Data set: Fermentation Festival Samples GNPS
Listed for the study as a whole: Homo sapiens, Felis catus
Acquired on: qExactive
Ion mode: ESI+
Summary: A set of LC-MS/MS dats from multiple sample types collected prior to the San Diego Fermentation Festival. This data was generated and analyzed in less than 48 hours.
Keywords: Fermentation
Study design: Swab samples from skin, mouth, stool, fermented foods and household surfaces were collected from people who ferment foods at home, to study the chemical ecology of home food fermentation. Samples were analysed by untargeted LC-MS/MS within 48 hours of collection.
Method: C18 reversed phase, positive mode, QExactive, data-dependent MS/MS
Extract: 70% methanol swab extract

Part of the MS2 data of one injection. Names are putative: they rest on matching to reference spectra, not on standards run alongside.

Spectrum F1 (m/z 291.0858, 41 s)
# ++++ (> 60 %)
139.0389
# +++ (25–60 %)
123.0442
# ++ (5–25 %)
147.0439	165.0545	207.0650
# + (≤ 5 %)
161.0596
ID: C15H14O6, seen as [M+H]+. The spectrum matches epicatechin, Oc1cc(O)c2c(c1)OC(c1ccc(O)c(O)c1)C(O)C2 (MSI level 2). The isomer 3`,4,4`,5,7-Pentahydroxyflavan (Oc1cc(O)c2c(c1)OC(c1ccc(O)c(O)c1)CC2O) fits about as well.
Annotated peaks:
- 207.0650 C11H11O4+
- 165.0545 C9H9O3+
- 161.0596 C10H9O2+
- 147.0439 C9H7O2+
- 139.0389 C7H7O3+
- 123.0442 C7H7O2+

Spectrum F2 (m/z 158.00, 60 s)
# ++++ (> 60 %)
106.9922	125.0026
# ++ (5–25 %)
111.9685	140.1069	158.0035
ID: No annotation.

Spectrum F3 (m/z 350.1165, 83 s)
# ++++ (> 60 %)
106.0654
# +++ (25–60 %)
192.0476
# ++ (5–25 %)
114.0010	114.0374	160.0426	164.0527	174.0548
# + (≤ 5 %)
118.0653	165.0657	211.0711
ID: Level 2: Ampicillin | C16H19N3O4S | [M+H]+ | c1ccccc1C(N)C(=O)NC1C(=O)N2C1SC(C)(C)C2C(=O)O Regioisomers cannot be ruled out by MS2.
Annotated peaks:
- 211.0711 C9H11N2O4+
- 192.0476 C10H10NOS+
- 174.0548 C10H8NO2+
- 165.0657 C8H9N2O2+
- 164.0527 C9H10NS+
- 160.0426 C6H10NO2S+
- 118.0653 C8H8N+
- 114.0374 C5H8NS+
- 114.0010 C4H4NOS+
- 106.0654 C7H8N+ from *C(N)c1ccccc1

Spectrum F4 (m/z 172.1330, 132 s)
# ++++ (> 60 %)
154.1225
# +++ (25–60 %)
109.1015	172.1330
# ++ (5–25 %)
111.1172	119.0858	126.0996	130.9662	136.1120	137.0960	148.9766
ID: Level 3: C9H17NO2 | [M+H]+ | gabapentin or isomer | NCC1(CC(=O)O)CCCCC1.
Annotated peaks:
- 172.1330 C9H18NO2+ (precursor)
- 154.1225 C9H16NO+
- 137.0960 C9H13O+
- 136.1120 C9H14N+
- 119.0858 C9H11+
- 109.1015 C8H13+

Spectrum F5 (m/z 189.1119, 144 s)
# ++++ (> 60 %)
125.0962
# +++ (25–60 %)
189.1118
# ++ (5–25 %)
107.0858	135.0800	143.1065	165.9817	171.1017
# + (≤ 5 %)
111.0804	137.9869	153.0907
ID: Formula C9H16O4, ion [M+H]+. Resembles Azelaic acid (O=C(O)CCCCCCCC(=O)O) but not peak for peak; possibly an isomer.
Annotated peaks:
- 189.1118 C9H17O4+ (precursor)
- 171.1017 C9H15O3+
- 153.0907 C9H13O2+
- 143.1065 C8H15O2+
- 135.0800 C9H11O+
- 125.0962 C8H13O+
- 107.0858 C8H11+

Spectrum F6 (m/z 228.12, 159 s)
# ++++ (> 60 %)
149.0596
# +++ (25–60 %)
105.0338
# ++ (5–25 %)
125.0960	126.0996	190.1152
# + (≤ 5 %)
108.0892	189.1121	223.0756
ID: No annotation.

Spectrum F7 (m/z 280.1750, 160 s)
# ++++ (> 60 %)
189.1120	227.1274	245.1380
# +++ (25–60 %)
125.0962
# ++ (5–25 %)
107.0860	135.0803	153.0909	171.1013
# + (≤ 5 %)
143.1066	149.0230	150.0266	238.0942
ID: C12H22O6, [M+NH4]+: MG 9:1;O2 or an isomer (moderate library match). Only the carbons, unsaturation and extra oxygens of the chain are known.
Annotated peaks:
- 245.1380 C12H21O5+
- 227.1274 C12H19O4+
- 171.1013 C9H15O3+
- 153.0909 C9H13O2+
- 135.0803 C9H11O+
- 125.0962 C8H13O+
- 107.0860 C8H11+

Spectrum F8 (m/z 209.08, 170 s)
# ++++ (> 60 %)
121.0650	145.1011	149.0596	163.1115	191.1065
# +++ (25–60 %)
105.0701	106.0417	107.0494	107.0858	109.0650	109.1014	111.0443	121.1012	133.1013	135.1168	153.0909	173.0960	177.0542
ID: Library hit: Genipin; C11H14O5; [M+H-H2O]+; COC(=O)C1=COC(O)C2C(CO)=CCC12.
Annotated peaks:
- 177.0542 C10H9O3+
- 153.0909 C9H13O2+
- 149.0596 C9H9O2+
- 121.1012 C9H13+
- 121.0650 C8H9O+
- 111.0443 C6H7O2+
- 109.1014 C8H13+
- 109.0650 C7H9O+
- 107.0858 C8H11+
- 107.0494 C7H7O+
- 106.0417 C7H6O+•
- 105.0701 C8H9+

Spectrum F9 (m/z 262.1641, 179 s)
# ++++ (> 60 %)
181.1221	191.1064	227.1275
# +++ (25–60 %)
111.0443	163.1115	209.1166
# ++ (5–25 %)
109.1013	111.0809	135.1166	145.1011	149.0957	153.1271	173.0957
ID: Formula C12H20O5, ion [M+NH4]+. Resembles 4-Oxododecanedioic acid (O=C(O)CCCCCCCC(=O)CCC(=O)O) but not peak for peak; possibly an isomer. Lipid shorthand: FA 12:2;O3.
Annotated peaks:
- 227.1275 C12H19O4+
- 209.1166 C12H17O3+
- 191.1064 C12H15O2+
- 181.1221 C11H17O2+
- 173.0957 C12H13O+
- 163.1115 C11H15O+
- 153.1271 C10H17O+
- 149.0957 C10H13O+
- 145.1011 C11H13+
- 135.1166 C10H15+
- 111.0809 C7H11O+
- 111.0443 C6H7O2+
- 109.1013 C8H13+

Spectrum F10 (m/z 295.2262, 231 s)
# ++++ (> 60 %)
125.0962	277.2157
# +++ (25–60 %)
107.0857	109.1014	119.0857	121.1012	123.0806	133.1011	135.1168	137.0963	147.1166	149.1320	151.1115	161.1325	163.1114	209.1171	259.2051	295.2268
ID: Tentative: FA 18:3;O (C18H30O3, [M+H]+).
Annotated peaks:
- 295.2268 C18H31O3+ (precursor)
- 277.2157 C18H29O2+
- 259.2051 C18H27O+
- 163.1114 C11H15O+
- 161.1325 C12H17+
- 151.1115 C10H15O+
- 149.1320 C11H17+
- 147.1166 C11H15+
- 137.0963 C9H13O+
- 135.1168 C10H15+
- 133.1011 C10H13+
- 121.1012 C9H13+
- 119.0857 C9H11+
- 109.1014 C8H13+
- 107.0857 C8H11+

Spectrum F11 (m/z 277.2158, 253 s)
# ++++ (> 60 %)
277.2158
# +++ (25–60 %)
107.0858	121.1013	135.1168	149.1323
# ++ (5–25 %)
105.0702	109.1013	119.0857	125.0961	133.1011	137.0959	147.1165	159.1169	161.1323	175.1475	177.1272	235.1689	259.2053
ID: C18H28O2, [M+H]+: FA 18:4 or an isomer (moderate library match). The chain is known only by its carbons and double bonds.
Annotated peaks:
- 277.2158 C18H29O2+ (precursor)
- 259.2053 C18H27O+
- 235.1689 C15H23O2+
- 175.1475 C13H19+
- 161.1323 C12H17+
- 159.1169 C12H15+
- 149.1323 C11H17+
- 147.1165 C11H15+
- 135.1168 C10H15+
- 133.1011 C10H13+
- 125.0961 C8H13O+
- 121.1013 C9H13+
- 119.0857 C9H11+
- 109.1013 C8H13+
- 107.0858 C8H11+
- 105.0702 C8H9+

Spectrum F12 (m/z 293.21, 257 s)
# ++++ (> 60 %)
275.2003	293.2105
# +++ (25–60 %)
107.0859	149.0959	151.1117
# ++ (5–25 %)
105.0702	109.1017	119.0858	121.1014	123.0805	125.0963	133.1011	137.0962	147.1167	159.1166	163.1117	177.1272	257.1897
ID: Level 3: C18H28O3 | [M+H]+ | 8-[3-oxo-2-[(E)-pent-2-enyl]cyclopenten-1-yl]octanoic acid or isomer | C1CC(=O)C(CC=CCC)=C1CCCCCCCC(=O)O.
Annotated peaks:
- 293.2105 C18H29O3+ (precursor)
- 275.2003 C18H27O2+
- 257.1897 C18H25O+
- 177.1272 C12H17O+
- 163.1117 C11H15O+
- 159.1166 C12H15+
- 151.1117 C10H15O+
- 149.0959 C10H13O+
- 147.1167 C11H15+
- 133.1011 C10H13+
- 123.0805 C8H11O+
- 121.1014 C9H13+
- 119.0858 C9H11+
- 109.1017 C8H13+
- 107.0859 C8H11+
- 105.0702 C8H9+

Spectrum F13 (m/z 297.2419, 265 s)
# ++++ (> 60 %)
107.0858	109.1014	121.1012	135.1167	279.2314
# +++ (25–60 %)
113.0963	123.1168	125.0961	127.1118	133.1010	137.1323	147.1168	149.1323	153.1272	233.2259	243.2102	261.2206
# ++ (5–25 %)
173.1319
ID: C18H32O3, [M+H]+: FA 18:2;O or an isomer (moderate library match). The places of the oxygens and of any double bond are not determined.
Annotated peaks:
- 279.2314 C18H31O2+
- 261.2206 C18H29O+
- 243.2102 C18H27+
- 233.2259 C17H29+
- 153.1272 C10H17O+
- 149.1323 C11H17+
- 147.1168 C11H15+
- 137.1323 C10H17+
- 135.1167 C10H15+
- 133.1010 C10H13+
- 125.0961 C8H13O+
- 123.1168 C9H15+
- 121.1012 C9H13+
- 113.0963 C7H13O+
- 109.1014 C8H13+
- 107.0858 C8H11+

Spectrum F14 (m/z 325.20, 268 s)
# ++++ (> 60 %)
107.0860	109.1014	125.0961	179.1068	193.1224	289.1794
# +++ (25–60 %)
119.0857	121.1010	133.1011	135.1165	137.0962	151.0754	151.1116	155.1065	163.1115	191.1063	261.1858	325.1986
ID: Not annotated.

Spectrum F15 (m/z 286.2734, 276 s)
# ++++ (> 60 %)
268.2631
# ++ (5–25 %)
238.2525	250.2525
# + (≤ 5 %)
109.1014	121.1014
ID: Lipid SPB 17:1;O2 (C17H35NO2, [M+H]+), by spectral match. Only the carbons, unsaturation and extra oxygens of the chain are known.
Annotated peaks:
- 268.2631 C17H34NO+
- 250.2525 C17H32N+
- 238.2525 C16H32N+
- 121.1014 C9H13+
- 109.1014 C8H13+

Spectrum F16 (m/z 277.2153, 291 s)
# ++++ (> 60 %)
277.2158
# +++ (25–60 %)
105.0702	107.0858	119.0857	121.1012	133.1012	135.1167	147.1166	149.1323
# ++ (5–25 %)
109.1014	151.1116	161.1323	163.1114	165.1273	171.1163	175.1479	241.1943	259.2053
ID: Tentative: FA 18:4 (C18H28O2, [M+H]+). The chain is known only by its carbons and double bonds.
Annotated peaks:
- 277.2158 C18H29O2+ (precursor)
- 259.2053 C18H27O+
- 241.1943 C18H25+
- 175.1479 C13H19+
- 163.1114 C11H15O+
- 161.1323 C12H17+
- 151.1116 C10H15O+
- 149.1323 C11H17+
- 147.1166 C11H15+
- 135.1167 C10H15+
- 133.1012 C10H13+
- 121.1012 C9H13+
- 119.0857 C9H11+
- 109.1014 C8H13+
- 107.0858 C8H11+
- 105.0702 C8H9+

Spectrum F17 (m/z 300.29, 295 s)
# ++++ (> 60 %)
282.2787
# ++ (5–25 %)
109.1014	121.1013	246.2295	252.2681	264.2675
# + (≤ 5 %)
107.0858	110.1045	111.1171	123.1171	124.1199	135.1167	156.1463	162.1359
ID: [M+H]+ of C18H37NO2. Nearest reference: SPB 18:1;O2; the fit is partial.
Annotated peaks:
- 282.2787 C18H36NO+
- 264.2675 C18H34N+
- 252.2681 C17H34N+
- 135.1167 C10H15+
- 123.1171 C9H15+
- 121.1013 C9H13+
- 111.1171 C8H15+
- 109.1014 C8H13+
- 107.0858 C8H11+

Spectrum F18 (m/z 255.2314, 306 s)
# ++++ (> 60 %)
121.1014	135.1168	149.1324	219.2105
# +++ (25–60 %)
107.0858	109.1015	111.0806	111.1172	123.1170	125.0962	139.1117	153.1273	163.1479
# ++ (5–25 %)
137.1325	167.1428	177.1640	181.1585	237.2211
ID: [M+H]+ of C16H30O2. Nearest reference: FA 16:1; the fit is partial. Double-bond position and branching are not determined.
Annotated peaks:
- 181.1585 C12H21O+
- 177.1640 C13H21+
- 167.1428 C11H19O+
- 153.1273 C10H17O+
- 139.1117 C9H15O+
- 137.1325 C10H17+
- 135.1168 C10H15+
- 125.0962 C8H13O+
- 123.1170 C9H15+
- 121.1014 C9H13+
- 111.1172 C8H15+
- 111.0806 C7H11O+
- 109.1015 C8H13+
- 107.0858 C8H11+

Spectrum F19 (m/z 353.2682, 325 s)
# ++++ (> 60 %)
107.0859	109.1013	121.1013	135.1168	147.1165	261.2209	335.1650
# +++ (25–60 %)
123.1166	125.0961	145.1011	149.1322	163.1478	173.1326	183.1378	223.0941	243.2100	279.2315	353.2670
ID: Tentative: MG 18:3 (C21H36O4, [M+H]+). The chain is known only by its carbons and double bonds.
Annotated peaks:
- 353.2670 C21H37O4+ (precursor)
- 279.2315 C18H31O2+
- 261.2209 C18H29O+
- 243.2100 C18H27+
- 173.1326 C13H17+
- 163.1478 C12H19+
- 149.1322 C11H17+
- 147.1165 C11H15+
- 145.1011 C11H13+
- 135.1168 C10H15+
- 123.1166 C9H15+
- 121.1013 C9H13+
- 109.1013 C8H13+
- 107.0859 C8H11+

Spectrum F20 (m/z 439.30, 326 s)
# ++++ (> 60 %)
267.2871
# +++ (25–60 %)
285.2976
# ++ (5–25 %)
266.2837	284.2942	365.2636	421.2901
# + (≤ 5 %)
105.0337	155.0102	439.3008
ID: Not annotated.

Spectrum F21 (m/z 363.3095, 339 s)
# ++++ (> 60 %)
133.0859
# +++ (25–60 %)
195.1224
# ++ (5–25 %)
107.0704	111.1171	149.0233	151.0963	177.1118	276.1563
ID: Putatively 3,6,9,12-Tetraoxatetracosan-1-ol (C20H42O5, [M+H]+): CCCCCCCCCCCCOCCOCCOCCOCCO Chain, branch and double-bond positions are not determined.
Annotated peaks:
- 195.1224 C8H19O5+
- 151.0963 C6H15O4+

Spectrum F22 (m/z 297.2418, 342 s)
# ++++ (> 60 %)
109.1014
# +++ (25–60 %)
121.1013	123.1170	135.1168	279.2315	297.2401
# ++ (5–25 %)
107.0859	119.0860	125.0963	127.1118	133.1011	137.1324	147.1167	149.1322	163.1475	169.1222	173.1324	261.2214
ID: Level 3: C18H32O3 | [M+H]+ | FA 18:2;O or isomer. Only the carbons, unsaturation and extra oxygens of the chain are known.
Annotated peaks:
- 297.2401 C18H33O3+ (precursor)
- 279.2315 C18H31O2+
- 261.2214 C18H29O+
- 163.1475 C12H19+
- 149.1322 C11H17+
- 147.1167 C11H15+
- 137.1324 C10H17+
- 135.1168 C10H15+
- 133.1011 C10H13+
- 127.1118 C8H15O+
- 123.1170 C9H15+
- 121.1013 C9H13+
- 119.0860 C9H11+
- 109.1014 C8H13+
- 107.0859 C8H11+

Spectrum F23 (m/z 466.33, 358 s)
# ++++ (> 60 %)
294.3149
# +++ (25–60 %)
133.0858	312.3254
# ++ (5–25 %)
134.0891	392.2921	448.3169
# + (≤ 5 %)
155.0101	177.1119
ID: [M+H]+ of C23H48NO6P. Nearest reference: LPE O-18:1; the fit is partial.
Annotated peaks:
- 392.2921 C20H43NO4P+
- 312.3254 C20H42NO+
- 294.3149 C20H40N+
- 155.0101 C3H8O5P+

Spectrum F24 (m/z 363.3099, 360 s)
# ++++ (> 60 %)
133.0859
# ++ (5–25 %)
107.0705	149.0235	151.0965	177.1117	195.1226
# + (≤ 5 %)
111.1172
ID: 3,6,9,12-Tetraoxatetracosan-1-ol, C20H42O5, [M+H]+, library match (level 2). SMILES C(C)CCCCCCCCCCOCCOCCOCCOCCO Chain isomers are possible.
Annotated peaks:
- 195.1226 C8H19O5+
- 151.0965 C6H15O4+

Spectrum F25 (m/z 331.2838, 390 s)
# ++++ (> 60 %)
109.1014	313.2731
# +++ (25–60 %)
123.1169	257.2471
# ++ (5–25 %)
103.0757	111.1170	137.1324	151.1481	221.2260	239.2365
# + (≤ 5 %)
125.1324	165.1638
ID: C19H38O4, [M+H]+: MG 16:0 or an isomer (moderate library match). The spectrum gives chain length, not branching or attachment site.
Annotated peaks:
- 313.2731 C19H37O3+
- 257.2471 C16H33O2+
- 239.2365 C16H31O+
- 221.2260 C16H29+
- 165.1638 C12H21+
- 151.1481 C11H19+
- 137.1324 C10H17+
- 125.1324 C9H17+
- 123.1169 C9H15+
- 111.1170 C8H15+
- 109.1014 C8H13+

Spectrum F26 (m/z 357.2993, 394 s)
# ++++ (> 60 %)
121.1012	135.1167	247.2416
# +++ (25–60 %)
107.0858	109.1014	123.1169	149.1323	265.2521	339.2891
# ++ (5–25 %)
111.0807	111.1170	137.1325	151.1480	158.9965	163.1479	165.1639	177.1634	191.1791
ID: [M+H]+ of C21H40O4. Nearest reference: MG 18:1; the fit is partial. Double-bond position and branching are not determined.
Annotated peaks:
- 339.2891 C21H39O3+
- 265.2521 C18H33O+
- 247.2416 C18H31+
- 191.1791 C14H23+
- 177.1634 C13H21+
- 165.1639 C12H21+
- 163.1479 C12H19+
- 151.1480 C11H19+
- 149.1323 C11H17+
- 137.1325 C10H17+
- 135.1167 C10H15+
- 123.1169 C9H15+
- 121.1012 C9H13+
- 111.1170 C8H15+
- 111.0807 C7H11O+
- 109.1014 C8H13+
- 107.0858 C8H11+

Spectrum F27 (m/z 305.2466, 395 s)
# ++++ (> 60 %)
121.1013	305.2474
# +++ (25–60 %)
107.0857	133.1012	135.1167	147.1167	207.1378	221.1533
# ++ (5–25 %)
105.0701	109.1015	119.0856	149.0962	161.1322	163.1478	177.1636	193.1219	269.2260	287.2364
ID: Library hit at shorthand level: FA 20:4 | C20H32O2 | [M+H]+. The chain is known only by its carbons and double bonds.
Annotated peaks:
- 305.2474 C20H33O2+ (precursor)
- 287.2364 C20H31O+
- 269.2260 C20H29+
- 221.1533 C14H21O2+
- 207.1378 C13H19O2+
- 193.1219 C12H17O2+
- 177.1636 C13H21+
- 163.1478 C12H19+
- 161.1322 C12H17+
- 149.0962 C10H13O+
- 147.1167 C11H15+
- 135.1167 C10H15+
- 133.1012 C10H13+
- 121.1013 C9H13+
- 119.0856 C9H11+
- 109.1015 C8H13+
- 107.0857 C8H11+
- 105.0701 C8H9+

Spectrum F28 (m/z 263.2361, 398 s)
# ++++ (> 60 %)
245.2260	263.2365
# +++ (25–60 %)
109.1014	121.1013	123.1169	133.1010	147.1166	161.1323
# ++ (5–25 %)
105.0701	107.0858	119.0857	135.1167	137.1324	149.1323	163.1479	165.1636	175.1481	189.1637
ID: No confident match or formula.

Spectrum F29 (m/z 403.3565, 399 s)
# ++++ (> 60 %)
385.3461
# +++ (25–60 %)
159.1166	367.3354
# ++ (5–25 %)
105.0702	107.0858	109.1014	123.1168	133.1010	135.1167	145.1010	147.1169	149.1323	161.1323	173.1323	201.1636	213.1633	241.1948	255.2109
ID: Tentative: Trihydroxycoprostane (C27H48O3, [M+H-H2O]+), C12CC(O)CCC1(C)C1CC(O)C3(C)C(C(C)CCCC(C)C)CCC3C1C(O)C2, or a close isomer.
Annotated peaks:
- 385.3461 C27H45O+
- 367.3354 C27H43+
- 213.1633 C16H21+
- 201.1636 C15H21+
- 173.1323 C13H17+
- 161.1323 C12H17+
- 159.1166 C12H15+
- 149.1323 C11H17+
- 147.1169 C11H15+
- 145.1010 C11H13+
- 135.1167 C10H15+
- 133.1010 C10H13+
- 123.1168 C9H15+
- 109.1014 C8H13+
- 107.0858 C8H11+
- 105.0702 C8H9+
